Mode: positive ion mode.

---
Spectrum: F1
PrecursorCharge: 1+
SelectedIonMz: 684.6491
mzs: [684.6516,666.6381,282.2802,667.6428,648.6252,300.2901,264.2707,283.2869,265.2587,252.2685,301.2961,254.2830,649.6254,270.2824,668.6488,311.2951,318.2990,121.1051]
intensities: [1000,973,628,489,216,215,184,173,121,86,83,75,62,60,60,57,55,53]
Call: C42H86NO5+; most likely C42H85NO5 as [M+H]+. No structure assigned. (p = 0.96). Retention time: 10.0 min.
Fragment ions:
  684.6516 = precursor
  666.6381 = C42H84NO4+
  648.6252 = C42H82NO3+
  318.2990 = C18H40NO3+
  311.2951 = C20H39O2+
  300.2901 = C18H38NO2+
  282.2802 = C18H36NO+
  270.2824 = C17H36NO+
  264.2707 = C18H34N+
  254.2830 = C17H36N+
  252.2685 = C17H34N+

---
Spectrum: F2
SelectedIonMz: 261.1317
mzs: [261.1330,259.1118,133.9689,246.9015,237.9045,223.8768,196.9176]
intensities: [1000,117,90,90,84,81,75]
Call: No annotation. Retention time: 11.0 min.

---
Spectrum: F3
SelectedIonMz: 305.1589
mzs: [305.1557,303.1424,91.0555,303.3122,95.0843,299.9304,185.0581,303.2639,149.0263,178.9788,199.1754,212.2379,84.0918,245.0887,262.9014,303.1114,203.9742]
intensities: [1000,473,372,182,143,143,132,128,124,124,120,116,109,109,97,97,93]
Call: Unassigned. Retention time: 11.6 min.

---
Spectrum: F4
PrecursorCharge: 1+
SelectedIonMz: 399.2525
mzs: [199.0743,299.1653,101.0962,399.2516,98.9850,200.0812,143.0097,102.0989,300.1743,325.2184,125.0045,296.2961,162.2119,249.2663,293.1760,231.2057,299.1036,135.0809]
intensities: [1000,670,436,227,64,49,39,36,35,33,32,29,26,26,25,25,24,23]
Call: C18H39O7P, [M+H]+: Tri(butoxyethyl)phosphate or an isomer (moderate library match). CCCCOCCOP(=O)(OCCOCCCC)OCCOCCCC. Compound class: Organic acids and derivatives / Organic phosphoric acids and derivatives. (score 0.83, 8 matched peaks). Retention time: 11.7 min.
Fragment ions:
  399.2516 = precursor
  299.1653 = C12H28O6P+
  143.0097 = C2H8O5P+
  101.0962 = C6H13O+
  98.9850 = H4O4P+

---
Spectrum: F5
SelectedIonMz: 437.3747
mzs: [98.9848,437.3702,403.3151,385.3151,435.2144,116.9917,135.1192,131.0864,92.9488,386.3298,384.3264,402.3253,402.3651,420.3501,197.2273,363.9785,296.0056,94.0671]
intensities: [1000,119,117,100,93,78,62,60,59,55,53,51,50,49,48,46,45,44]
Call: Not annotated. Retention time: 11.7 min.

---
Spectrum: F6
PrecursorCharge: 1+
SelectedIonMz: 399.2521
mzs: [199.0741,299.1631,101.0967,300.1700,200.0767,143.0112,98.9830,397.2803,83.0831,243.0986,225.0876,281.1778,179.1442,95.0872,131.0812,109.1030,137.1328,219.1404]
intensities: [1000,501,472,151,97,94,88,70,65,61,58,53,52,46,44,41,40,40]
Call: Formula C18H39O7P, ion [M+H]+. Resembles Tri(butoxyethyl)phosphate (C(C)CCOCCOP(=O)(OCCOCCCC)OCCOCCCC) but not peak for peak; possibly an isomer. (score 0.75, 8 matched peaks). Retention time: 11.7 min.
Fragment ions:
  299.1631 = C12H28O6P+
  243.0986 = C8H20O6P+
  225.0876 = C8H18O5P+
  143.0112 = C2H8O5P+
  101.0967 = C6H13O+
  98.9830 = H4O4P+

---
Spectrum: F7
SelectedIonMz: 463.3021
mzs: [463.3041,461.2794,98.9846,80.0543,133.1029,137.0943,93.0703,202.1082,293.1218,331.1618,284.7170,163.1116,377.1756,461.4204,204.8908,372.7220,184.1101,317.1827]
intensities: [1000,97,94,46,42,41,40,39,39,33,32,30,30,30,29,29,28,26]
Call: No annotation. Retention time: 11.8 min.

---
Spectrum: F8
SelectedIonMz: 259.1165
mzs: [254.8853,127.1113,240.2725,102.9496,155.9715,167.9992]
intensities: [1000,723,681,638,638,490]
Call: No annotation. Retention time: 11.8 min.

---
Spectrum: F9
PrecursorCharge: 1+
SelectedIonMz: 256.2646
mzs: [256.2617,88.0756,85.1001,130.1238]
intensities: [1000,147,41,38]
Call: C16H34NO+; most likely C16H33NO as [M+H]+. No structure assigned. (p = 0.96). Retention time: 12.0 min.
Fragment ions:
  256.2617 = precursor
  130.1238 = C7H16NO+
  88.0756 = C4H10NO+
  85.1001 = C6H13+
Candidates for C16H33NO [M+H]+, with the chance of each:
  Palmitamide, CCCCCCCCCCCCCCCC(N)=O: 36%
  none of these: 64%

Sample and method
Source: Homo sapiens
MS platform: maXis
Preparation in this study: Fecal swabs extracted in 90% ethanol with sonication, dried and resuspended; reverse-phase C18 UHPLC with water/acetonitrile and 0.1% formic acid, Bruker Impact HD qTOF, data-dependent MS/MS.
Extract: 90% ethanol
Material: feces (swab extract)
Title: AMG 500 09202016
Accession: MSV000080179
